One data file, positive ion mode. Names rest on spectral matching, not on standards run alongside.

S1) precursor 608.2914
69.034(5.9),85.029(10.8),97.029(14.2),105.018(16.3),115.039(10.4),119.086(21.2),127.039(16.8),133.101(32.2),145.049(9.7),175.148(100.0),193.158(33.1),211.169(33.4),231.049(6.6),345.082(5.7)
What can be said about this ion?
Likely formula C27H42O14 ([M+NH4]+, ion C27H46NO14+). Confidence 0.99. Elutes at 304 s.
Peak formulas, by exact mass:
m/z 69.034 C4H5O+
m/z 85.029 C4H5O2+
m/z 97.029 C5H5O2+
m/z 105.018 C3H5O4+
m/z 115.039 C5H7O3+
m/z 119.086 C9H11+
m/z 127.039 C6H7O3+
m/z 133.101 C10H13+
m/z 145.049 C6H9O4+
m/z 175.148 C13H19+
m/z 193.158 C13H21O+
m/z 211.169 C13H23O2+
m/z 231.049 C9H11O7+
m/z 345.082 C14H17O10+

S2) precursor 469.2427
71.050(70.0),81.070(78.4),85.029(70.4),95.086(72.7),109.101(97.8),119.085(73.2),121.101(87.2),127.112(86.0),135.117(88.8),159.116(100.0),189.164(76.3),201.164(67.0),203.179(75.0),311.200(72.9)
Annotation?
Best ion formula, uncertain: C24H37O9+. Confidence 0.86. Elutes at 328 s.
Peak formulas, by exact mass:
m/z 71.050 C4H7O+
m/z 81.070 C6H9+
m/z 85.029 C4H5O2+
m/z 95.086 C7H11+
m/z 109.101 C8H13+
m/z 119.085 C9H11+
m/z 121.101 C9H13+
m/z 127.112 C8H15O+
m/z 135.117 C10H15+
m/z 159.116 C12H15+
m/z 189.164 C14H21+
m/z 201.164 C15H21+
m/z 203.179 C15H23+
m/z 311.200 C21H27O2+

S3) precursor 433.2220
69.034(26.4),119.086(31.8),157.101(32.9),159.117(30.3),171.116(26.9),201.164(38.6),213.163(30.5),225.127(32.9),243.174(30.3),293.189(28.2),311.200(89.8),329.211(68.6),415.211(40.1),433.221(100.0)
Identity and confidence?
The ion is C24H33O7+. Confidence 0.98. Elutes at 331 s.
Peak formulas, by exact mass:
m/z 69.034 C4H5O+
m/z 119.086 C9H11+
m/z 157.101 C12H13+
m/z 159.117 C12H15+
m/z 171.116 C13H15+
m/z 201.164 C15H21+
m/z 213.163 C16H21+
m/z 225.127 C16H17O+
m/z 243.174 C17H23O+
m/z 311.200 C21H27O2+
m/z 329.211 C21H29O3+
m/z 415.211 C24H31O6+ loss of H2O
m/z 433.221 precursor

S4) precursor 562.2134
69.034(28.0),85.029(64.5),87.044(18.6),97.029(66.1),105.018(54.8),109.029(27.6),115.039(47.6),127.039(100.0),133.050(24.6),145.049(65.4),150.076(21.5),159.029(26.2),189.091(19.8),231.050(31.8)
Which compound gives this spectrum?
The ion is C24H36NO14+. Confidence 0.99. Elutes at 313 s.
Peak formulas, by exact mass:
m/z 69.034 C4H5O+
m/z 85.029 C4H5O2+
m/z 87.044 C4H7O2+
m/z 97.029 C5H5O2+
m/z 105.018 C3H5O4+
m/z 109.029 C6H5O2+
m/z 115.039 C5H7O3+
m/z 127.039 C6H7O3+
m/z 133.050 C5H9O4+
m/z 145.049 C6H9O4+
m/z 150.076 C5H12NO4+
m/z 159.029 C6H7O5+
m/z 189.091 C12H13O2+
m/z 231.050 C9H11O7+

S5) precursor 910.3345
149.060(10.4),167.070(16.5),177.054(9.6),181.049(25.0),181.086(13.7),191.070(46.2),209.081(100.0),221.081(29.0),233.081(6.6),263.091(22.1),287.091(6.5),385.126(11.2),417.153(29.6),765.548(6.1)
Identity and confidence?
Likely formula C42H52O21 ([M+NH4]+, ion C42H56NO21+). Class: Lignan glycosides. Confidence 0.97. Elutes at 315 s.
Peak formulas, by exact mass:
m/z 149.060 C9H9O2+
m/z 167.070 C9H11O3+
m/z 177.054 C10H9O3+
m/z 181.049 C9H9O4+
m/z 181.086 C10H13O3+
m/z 191.070 C11H11O3+
m/z 209.081 C11H13O4+
m/z 221.081 C12H13O4+
m/z 233.081 C13H13O4+
m/z 263.091 C14H15O5+
m/z 287.091 C16H15O5+
m/z 417.153 C22H25O8+

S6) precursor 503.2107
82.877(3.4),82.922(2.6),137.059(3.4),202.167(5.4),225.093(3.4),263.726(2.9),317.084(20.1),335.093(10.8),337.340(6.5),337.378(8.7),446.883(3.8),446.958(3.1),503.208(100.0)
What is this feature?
No confident match or formula. Elutes at 321 s.

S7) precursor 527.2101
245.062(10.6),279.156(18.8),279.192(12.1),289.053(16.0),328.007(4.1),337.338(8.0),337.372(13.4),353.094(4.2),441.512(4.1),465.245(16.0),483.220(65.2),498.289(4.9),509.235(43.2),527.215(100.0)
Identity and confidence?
No annotation. Elutes at 325 s.

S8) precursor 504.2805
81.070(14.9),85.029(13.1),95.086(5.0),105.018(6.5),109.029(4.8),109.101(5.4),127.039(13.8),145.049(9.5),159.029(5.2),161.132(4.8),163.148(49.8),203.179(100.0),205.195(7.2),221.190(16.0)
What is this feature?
Likely formula C24H38O10 ([M+NH4]+, ion C24H42NO10+). Class: Prenol lipids. Confidence 0.98. Elutes at 313 s.
Peak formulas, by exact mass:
m/z 81.070 C6H9+
m/z 85.029 C4H5O2+
m/z 95.086 C7H11+
m/z 105.018 C3H5O4+
m/z 109.029 C6H5O2+
m/z 109.101 C8H13+
m/z 127.039 C6H7O3+
m/z 145.049 C6H9O4+
m/z 159.029 C6H7O5+
m/z 161.132 C12H17+
m/z 163.148 C12H19+
m/z 203.179 C15H23+
m/z 205.195 C15H25+
m/z 221.190 C15H25O+

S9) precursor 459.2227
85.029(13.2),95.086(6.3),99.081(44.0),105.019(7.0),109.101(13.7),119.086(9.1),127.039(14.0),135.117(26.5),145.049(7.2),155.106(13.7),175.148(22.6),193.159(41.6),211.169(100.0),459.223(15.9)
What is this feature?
The ion is C22H35O10+. Confidence 0.96. Elutes at 307 s.
Peak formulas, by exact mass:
m/z 85.029 C4H5O2+
m/z 95.086 C7H11+
m/z 99.081 C6H11O+
m/z 105.019 C3H5O4+
m/z 109.101 C8H13+
m/z 119.086 C9H11+
m/z 127.039 C6H7O3+
m/z 135.117 C10H15+
m/z 145.049 C6H9O4+
m/z 155.106 C9H15O2+
m/z 175.148 C13H19+
m/z 193.159 C13H21O+
m/z 211.169 C13H23O2+
m/z 459.223 precursor

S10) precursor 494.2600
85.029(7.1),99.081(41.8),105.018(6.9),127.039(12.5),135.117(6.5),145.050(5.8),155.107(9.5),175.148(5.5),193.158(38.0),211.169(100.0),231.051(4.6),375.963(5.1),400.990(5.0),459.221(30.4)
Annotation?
Likely formula C22H36O11 ([M+NH4]+, ion C22H40NO11+). Confidence 0.92. Elutes at 307 s.
Peak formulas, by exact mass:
m/z 85.029 C4H5O2+
m/z 99.081 C6H11O+
m/z 105.018 C3H5O4+
m/z 127.039 C6H7O3+
m/z 135.117 C10H15+
m/z 145.050 C6H9O4+
m/z 155.107 C9H15O2+
m/z 175.148 C13H19+
m/z 193.158 C13H21O+
m/z 211.169 C13H23O2+
m/z 459.221 C22H35O10+ loss of H2O + NH3

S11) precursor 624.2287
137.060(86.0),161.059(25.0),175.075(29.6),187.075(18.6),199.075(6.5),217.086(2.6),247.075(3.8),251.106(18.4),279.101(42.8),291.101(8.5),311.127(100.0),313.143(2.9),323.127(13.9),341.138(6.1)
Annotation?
Likely formula C29H34O14 ([M+NH4]+, ion C29H38NO14+). Class: 2-arylbenzofuran flavonoids. Confidence 0.91. Elutes at 300 s.
Structure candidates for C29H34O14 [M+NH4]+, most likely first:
COc1cc(C2Oc3c(OC)cc(C=CCOC4OC(COC(=O)CC(=O)O)C(O)C(O)C4O)cc3C2CO)ccc1O (in silico): 0.10
something else: 0.90
Peak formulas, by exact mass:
m/z 137.060 C8H9O2+
m/z 161.059 C10H9O2+
m/z 175.075 C11H11O2+
m/z 187.075 C12H11O2+
m/z 199.075 C13H11O2+
m/z 251.106 C17H15O2+
m/z 279.101 C18H15O3+
m/z 291.101 C19H15O3+
m/z 311.127 C19H19O4+
m/z 323.127 C20H19O4+
m/z 341.138 C20H21O5+

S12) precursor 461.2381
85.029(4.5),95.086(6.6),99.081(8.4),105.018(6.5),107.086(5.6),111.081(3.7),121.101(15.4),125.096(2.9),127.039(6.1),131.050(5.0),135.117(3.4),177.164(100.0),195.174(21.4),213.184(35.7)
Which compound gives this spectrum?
The ion is C22H37O10+. Confidence 1.00. Elutes at 299 s.
Peak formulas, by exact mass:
m/z 85.029 C4H5O2+
m/z 95.086 C7H11+
m/z 99.081 C6H11O+
m/z 105.018 C3H5O4+
m/z 107.086 C8H11+
m/z 121.101 C9H13+
m/z 127.039 C6H7O3+
m/z 131.050 C9H7O+
m/z 177.164 C13H21+
m/z 195.174 C13H23O+
m/z 213.184 C13H25O2+

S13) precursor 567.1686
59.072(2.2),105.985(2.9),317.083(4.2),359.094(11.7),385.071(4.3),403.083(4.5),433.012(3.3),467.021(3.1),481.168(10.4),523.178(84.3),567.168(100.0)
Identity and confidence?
Likely formula C24H32O14 ([M+Na]+, ion C24H32NaO14+). Confidence 0.98. Elutes at 313 s.
Peak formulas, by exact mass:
m/z 317.083 C11H18NaO9+
m/z 359.094 C13H20NaO10+
m/z 481.168 C21H30NaO11+ loss of C3H2O3
m/z 523.178 C23H32NaO12+ loss of CO2
m/z 567.168 precursor

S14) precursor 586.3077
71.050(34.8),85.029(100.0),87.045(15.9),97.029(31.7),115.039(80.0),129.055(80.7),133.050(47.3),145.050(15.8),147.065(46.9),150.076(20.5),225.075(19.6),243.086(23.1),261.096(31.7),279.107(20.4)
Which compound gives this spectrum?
The ion is C25H48NO14+. Confidence 0.99. Elutes at 303 s.
Peak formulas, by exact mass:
m/z 71.050 C4H7O+
m/z 85.029 C4H5O2+
m/z 87.045 C4H7O2+
m/z 97.029 C5H5O2+
m/z 115.039 C5H7O3+
m/z 129.055 C6H9O3+
m/z 133.050 C5H9O4+
m/z 145.050 C6H9O4+
m/z 147.065 C6H11O4+
m/z 150.076 C5H12NO4+
m/z 225.075 C11H13O5+
m/z 243.086 C11H15O6+
m/z 261.096 C11H17O7+
m/z 279.107 C11H19O8+

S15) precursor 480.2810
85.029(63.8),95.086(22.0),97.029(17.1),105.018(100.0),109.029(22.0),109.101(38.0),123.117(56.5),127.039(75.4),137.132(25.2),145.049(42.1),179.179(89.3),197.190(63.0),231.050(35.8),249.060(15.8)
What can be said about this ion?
Likely formula C22H38O10 ([M+NH4]+, ion C22H42NO10+). Confidence 0.99. Elutes at 303 s.
Peak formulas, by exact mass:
m/z 85.029 C4H5O2+
m/z 95.086 C7H11+
m/z 97.029 C5H5O2+
m/z 105.018 C3H5O4+
m/z 109.029 C6H5O2+
m/z 109.101 C8H13+
m/z 123.117 C9H15+
m/z 127.039 C6H7O3+
m/z 137.132 C10H17+
m/z 145.049 C6H9O4+
m/z 179.179 C13H23+
m/z 197.190 C13H25O+
m/z 231.050 C9H11O7+
m/z 249.060 C9H13O8+

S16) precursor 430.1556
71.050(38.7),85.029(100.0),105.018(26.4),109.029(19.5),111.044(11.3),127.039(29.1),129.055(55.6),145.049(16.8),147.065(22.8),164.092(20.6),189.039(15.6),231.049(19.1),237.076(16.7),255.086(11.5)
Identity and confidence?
The ion is C15H28NO13+. Class: Organooxygen compounds. Confidence 1.00. Elutes at 339 s.
Peak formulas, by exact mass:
m/z 71.050 C4H7O+
m/z 85.029 C4H5O2+
m/z 105.018 C3H5O4+
m/z 109.029 C6H5O2+
m/z 111.044 C6H7O2+
m/z 127.039 C6H7O3+
m/z 129.055 C6H9O3+
m/z 145.049 C6H9O4+
m/z 147.065 C6H11O4+
m/z 164.092 C6H14NO4+
m/z 189.039 C7H9O6+
m/z 231.049 C9H11O7+
m/z 237.076 C12H13O5+
m/z 255.086 C12H15O6+

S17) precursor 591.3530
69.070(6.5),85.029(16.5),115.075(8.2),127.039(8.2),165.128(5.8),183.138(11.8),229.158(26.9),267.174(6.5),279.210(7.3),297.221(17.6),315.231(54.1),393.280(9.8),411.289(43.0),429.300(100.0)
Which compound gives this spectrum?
Likely formula C33H50O9 ([M+H]+, ion C33H51O9+). Confidence 0.93. Elutes at 314 s.
Peak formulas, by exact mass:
m/z 69.070 C5H9+
m/z 85.029 C4H5O2+
m/z 115.075 C6H11O2+
m/z 127.039 C6H7O3+
m/z 165.128 C11H17O+
m/z 183.138 C11H19O2+
m/z 229.158 C16H21O+
m/z 267.174 C19H23O+
m/z 279.210 C21H27+
m/z 297.221 C21H29O+
m/z 315.231 C21H31O2+
m/z 393.280 C27H37O2+
m/z 411.289 C27H39O3+
m/z 429.300 C27H41O4+

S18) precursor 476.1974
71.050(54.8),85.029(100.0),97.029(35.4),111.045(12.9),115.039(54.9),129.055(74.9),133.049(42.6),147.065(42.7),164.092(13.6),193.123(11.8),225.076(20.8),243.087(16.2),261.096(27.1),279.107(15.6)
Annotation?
Likely formula C17H30O14 ([M+NH4]+, ion C17H34NO14+). Class: Organooxygen compounds. Confidence 0.99. Elutes at 309 s.
Peak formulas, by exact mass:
m/z 71.050 C4H7O+
m/z 85.029 C4H5O2+
m/z 97.029 C5H5O2+
m/z 111.045 C6H7O2+
m/z 115.039 C5H7O3+
m/z 129.055 C6H9O3+
m/z 133.049 C5H9O4+
m/z 147.065 C6H11O4+
m/z 164.092 C6H14NO4+
m/z 193.123 C12H17O2+
m/z 225.076 C11H13O5+
m/z 243.087 C11H15O6+
m/z 261.096 C11H17O7+
m/z 279.107 C11H19O8+

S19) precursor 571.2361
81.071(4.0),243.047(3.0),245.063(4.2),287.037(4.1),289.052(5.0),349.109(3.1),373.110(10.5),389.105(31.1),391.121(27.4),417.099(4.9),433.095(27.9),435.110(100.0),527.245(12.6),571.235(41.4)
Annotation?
Likely formula C25H40O13 ([M+Na]+, ion C25H40NaO13+). Confidence 0.99. Elutes at 339 s.
Peak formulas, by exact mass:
m/z 245.063 C8H14NaO7+
m/z 287.037 C9H12NaO9+
m/z 289.052 C9H14NaO9+
m/z 373.110 C14H22NaO10+
m/z 389.105 C14H22NaO11+
m/z 391.121 C14H24NaO11+
m/z 417.099 C15H22NaO12+
m/z 433.095 C15H22NaO13+
m/z 435.110 C15H24NaO13+
m/z 527.245 C24H40NaO11+ loss of CO2
m/z 571.235 precursor

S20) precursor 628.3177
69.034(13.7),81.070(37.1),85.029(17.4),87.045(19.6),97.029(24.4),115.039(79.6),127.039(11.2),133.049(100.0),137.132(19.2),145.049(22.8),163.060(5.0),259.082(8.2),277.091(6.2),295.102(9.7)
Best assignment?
Likely formula C27H46O15 ([M+NH4]+, ion C27H50NO15+). Confidence 0.99. Elutes at 314 s.
Peak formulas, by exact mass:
m/z 69.034 C4H5O+
m/z 81.070 C6H9+
m/z 85.029 C4H5O2+
m/z 87.045 C4H7O2+
m/z 97.029 C5H5O2+
m/z 115.039 C5H7O3+
m/z 127.039 C6H7O3+
m/z 133.049 C5H9O4+
m/z 137.132 C10H17+
m/z 145.049 C6H9O4+
m/z 163.060 C6H11O5+
m/z 259.082 C11H15O7+
m/z 277.091 C11H17O8+
m/z 295.102 C11H19O9+

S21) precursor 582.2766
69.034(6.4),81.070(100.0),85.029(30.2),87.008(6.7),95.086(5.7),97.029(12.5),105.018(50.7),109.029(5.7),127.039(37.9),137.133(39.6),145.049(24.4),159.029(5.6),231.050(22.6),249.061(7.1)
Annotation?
Likely formula C25H40O14 ([M+NH4]+, ion C25H44NO14+). Confidence 0.99. Elutes at 325 s.
Peak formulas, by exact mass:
m/z 69.034 C4H5O+
m/z 81.070 C6H9+
m/z 85.029 C4H5O2+
m/z 87.008 C3H3O3+
m/z 95.086 C7H11+
m/z 97.029 C5H5O2+
m/z 105.018 C3H5O4+
m/z 109.029 C6H5O2+
m/z 127.039 C6H7O3+
m/z 137.133 C10H17+
m/z 145.049 C6H9O4+
m/z 159.029 C6H7O5+
m/z 231.050 C9H11O7+
m/z 249.061 C9H13O8+

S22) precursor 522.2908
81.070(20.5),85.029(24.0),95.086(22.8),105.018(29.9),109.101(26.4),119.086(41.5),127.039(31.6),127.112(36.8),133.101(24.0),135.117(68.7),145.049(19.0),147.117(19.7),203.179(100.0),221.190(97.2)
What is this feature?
Likely formula C24H40O11 ([M+NH4]+, ion C24H44NO11+). Confidence 0.94. Elutes at 331 s.
Peak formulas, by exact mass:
m/z 81.070 C6H9+
m/z 85.029 C4H5O2+
m/z 95.086 C7H11+
m/z 105.018 C3H5O4+
m/z 109.101 C8H13+
m/z 119.086 C9H11+
m/z 127.039 C6H7O3+
m/z 127.112 C8H15O+
m/z 133.101 C10H13+
m/z 135.117 C10H15+
m/z 145.049 C6H9O4+
m/z 147.117 C11H15+
m/z 203.179 C15H23+
m/z 221.190 C15H25O+

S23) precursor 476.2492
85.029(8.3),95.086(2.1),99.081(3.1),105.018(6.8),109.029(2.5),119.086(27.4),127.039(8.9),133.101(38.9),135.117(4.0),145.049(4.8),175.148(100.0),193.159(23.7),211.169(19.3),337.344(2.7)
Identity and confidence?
Likely formula C22H34O10 ([M+NH4]+, ion C22H38NO10+). Confidence 0.94. Elutes at 315 s.
Structure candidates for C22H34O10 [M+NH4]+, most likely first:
CC1=CC(=O)CC(C)(C)C1CCC(C)OC1OC(COC(=O)CC(=O)O)C(O)C(O)C1O: 0.38
CC(=O)CCC1=C(C)CC(OC2OC(COC(=O)CC(=O)O)C(O)C(O)C2O)CC1(C)C (in silico): 0.04
something else: 0.58
Peak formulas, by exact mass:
m/z 85.029 C4H5O2+
m/z 105.018 C3H5O4+
m/z 119.086 C9H11+
m/z 127.039 C6H7O3+
m/z 133.101 C10H13+
m/z 145.049 C6H9O4+
m/z 175.148 C13H19+
m/z 193.159 C13H21O+
m/z 211.169 C13H23O2+

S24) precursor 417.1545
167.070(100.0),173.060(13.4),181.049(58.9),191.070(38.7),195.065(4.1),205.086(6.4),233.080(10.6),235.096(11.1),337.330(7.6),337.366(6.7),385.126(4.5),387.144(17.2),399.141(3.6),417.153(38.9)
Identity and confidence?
The ion is C22H25O8+. Class: Furanoid lignans. Confidence 1.00. Elutes at 305 s.
Peak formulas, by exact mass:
m/z 167.070 C9H11O3+
m/z 173.060 C11H9O2+
m/z 181.049 C9H9O4+
m/z 191.070 C11H11O3+
m/z 195.065 C10H11O4+
m/z 205.086 C12H13O3+
m/z 233.080 C13H13O4+
m/z 235.096 C13H15O4+
m/z 385.126 C21H21O7+ loss of CH4O
m/z 387.144 C21H23O7+ loss of CH2O
m/z 417.153 precursor

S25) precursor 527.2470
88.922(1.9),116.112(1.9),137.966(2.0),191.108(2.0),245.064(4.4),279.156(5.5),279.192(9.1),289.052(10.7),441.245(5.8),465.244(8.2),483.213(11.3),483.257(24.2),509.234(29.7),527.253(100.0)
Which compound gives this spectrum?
No annotation. Elutes at 325 s.

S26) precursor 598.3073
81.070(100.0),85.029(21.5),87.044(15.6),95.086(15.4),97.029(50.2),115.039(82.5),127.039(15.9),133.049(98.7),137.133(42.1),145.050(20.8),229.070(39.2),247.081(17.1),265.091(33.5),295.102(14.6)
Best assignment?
Likely formula C26H44O14 ([M+NH4]+, ion C26H48NO14+). Class: Prenol lipids. Confidence 1.00. Elutes at 307 s.
Peak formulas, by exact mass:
m/z 81.070 C6H9+
m/z 85.029 C4H5O2+
m/z 87.044 C4H7O2+
m/z 95.086 C7H11+
m/z 97.029 C5H5O2+
m/z 115.039 C5H7O3+
m/z 127.039 C6H7O3+
m/z 133.049 C5H9O4+
m/z 137.133 C10H17+
m/z 145.050 C6H9O4+
m/z 229.070 C10H13O6+
m/z 247.081 C10H15O7+
m/z 265.091 C10H17O8+
m/z 295.102 C11H19O9+

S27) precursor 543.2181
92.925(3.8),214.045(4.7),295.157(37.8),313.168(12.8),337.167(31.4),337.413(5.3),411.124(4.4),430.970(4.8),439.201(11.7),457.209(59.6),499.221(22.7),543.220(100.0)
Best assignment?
Unknown. Elutes at 331 s.

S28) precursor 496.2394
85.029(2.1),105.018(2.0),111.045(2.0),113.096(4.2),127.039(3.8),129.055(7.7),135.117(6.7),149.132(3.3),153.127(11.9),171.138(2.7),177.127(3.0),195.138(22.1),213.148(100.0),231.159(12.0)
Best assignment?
Likely formula C21H34O12 ([M+NH4]+, ion C21H38NO12+). Confidence 0.71. Elutes at 338 s.
Peak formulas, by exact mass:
m/z 113.096 C7H13O+
m/z 129.055 C6H9O3+
m/z 135.117 C10H15+
m/z 153.127 C10H17O+
m/z 195.138 C12H19O2+
m/z 213.148 C12H21O3+
m/z 231.159 C12H23O4+

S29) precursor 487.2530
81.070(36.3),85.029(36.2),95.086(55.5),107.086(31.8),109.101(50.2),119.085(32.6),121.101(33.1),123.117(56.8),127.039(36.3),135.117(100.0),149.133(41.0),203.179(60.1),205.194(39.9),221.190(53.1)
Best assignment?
The ion is C24H39O10+. Confidence 0.94. Elutes at 328 s.
Peak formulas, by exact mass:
m/z 81.070 C6H9+
m/z 85.029 C4H5O2+
m/z 95.086 C7H11+
m/z 107.086 C8H11+
m/z 109.101 C8H13+
m/z 119.085 C9H11+
m/z 121.101 C9H13+
m/z 123.117 C9H15+
m/z 127.039 C6H7O3+
m/z 135.117 C10H15+
m/z 149.133 C11H17+
m/z 203.179 C15H23+
m/z 205.194 C15H25+
m/z 221.190 C15H25O+

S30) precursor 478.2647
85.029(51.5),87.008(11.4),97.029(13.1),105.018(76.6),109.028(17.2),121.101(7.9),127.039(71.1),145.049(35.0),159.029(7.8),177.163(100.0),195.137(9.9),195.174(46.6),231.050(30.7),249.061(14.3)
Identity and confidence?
Likely formula C22H36O10 ([M+NH4]+, ion C22H40NO10+). Confidence 0.96. Elutes at 317 s.
Peak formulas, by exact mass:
m/z 85.029 C4H5O2+
m/z 87.008 C3H3O3+
m/z 97.029 C5H5O2+
m/z 105.018 C3H5O4+
m/z 109.028 C6H5O2+
m/z 121.101 C9H13+
m/z 127.039 C6H7O3+
m/z 145.049 C6H9O4+
m/z 159.029 C6H7O5+
m/z 177.163 C13H21+
m/z 195.137 C12H19O2+
m/z 195.174 C13H23O+
m/z 231.050 C9H11O7+
m/z 249.061 C9H13O8+

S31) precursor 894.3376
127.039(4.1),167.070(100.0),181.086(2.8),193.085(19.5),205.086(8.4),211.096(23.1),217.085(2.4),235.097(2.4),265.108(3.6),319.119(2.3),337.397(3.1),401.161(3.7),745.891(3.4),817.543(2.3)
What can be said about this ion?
Likely formula C42H52O20 ([M+NH4]+, ion C42H56NO20+). Confidence 0.94. Elutes at 332 s.
Peak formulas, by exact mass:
m/z 127.039 C6H7O3+
m/z 167.070 C9H11O3+
m/z 193.085 C11H13O3+
m/z 205.086 C12H13O3+
m/z 211.096 C11H15O4+

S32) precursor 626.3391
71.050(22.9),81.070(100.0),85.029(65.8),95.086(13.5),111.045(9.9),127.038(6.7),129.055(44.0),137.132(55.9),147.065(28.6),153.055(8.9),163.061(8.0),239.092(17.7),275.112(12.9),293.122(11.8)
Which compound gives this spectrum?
Likely formula C28H48O14 ([M+NH4]+, ion C28H52NO14+). Confidence 0.99. Elutes at 302 s.
Peak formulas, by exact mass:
m/z 71.050 C4H7O+
m/z 81.070 C6H9+
m/z 85.029 C4H5O2+
m/z 95.086 C7H11+
m/z 111.045 C6H7O2+
m/z 127.038 C6H7O3+
m/z 129.055 C6H9O3+
m/z 137.132 C10H17+
m/z 147.065 C6H11O4+
m/z 153.055 C8H9O3+
m/z 163.061 C6H11O5+
m/z 239.092 C12H15O5+
m/z 275.112 C12H19O7+
m/z 293.122 C12H21O8+

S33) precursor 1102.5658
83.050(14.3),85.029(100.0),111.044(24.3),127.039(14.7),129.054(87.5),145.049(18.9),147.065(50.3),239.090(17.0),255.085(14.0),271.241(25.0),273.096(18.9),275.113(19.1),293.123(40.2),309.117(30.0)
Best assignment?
Putatively Capsianoside ii (C50H84O25, [M+NH4]+): C1(O)C(C)OC(OCC(C)=CCCC(C)=CCCC(C)=CCCC(C)(C=C)OC2OC(CO)C(O)C(O)C2OC2OC(CO)C(O)C(O)C2O)C(O)C1OC1OC(COC2OC(C)C(O)C(O)C2O)C(O)C(O)C1O Isomers are not excluded. Elutes at 339 s.
Peak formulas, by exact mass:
m/z 83.050 C5H7O+
m/z 85.029 C4H5O2+
m/z 111.044 C6H7O2+
m/z 127.039 C6H7O3+
m/z 129.054 C6H9O3+
m/z 145.049 C6H9O4+
m/z 147.065 C6H11O4+
m/z 271.241 C20H31+
m/z 273.096 C12H17O7+
m/z 275.113 C12H19O7+
m/z 293.123 C12H21O8+
m/z 309.117 C12H21O9+

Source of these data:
Species: Monstera deliciosa
Mass spectrometer: Orbitrap Fusion
Setting: botanical garden, adult live plants
Material: stem
Project: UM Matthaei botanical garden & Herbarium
Tags: Plant peptides
Repository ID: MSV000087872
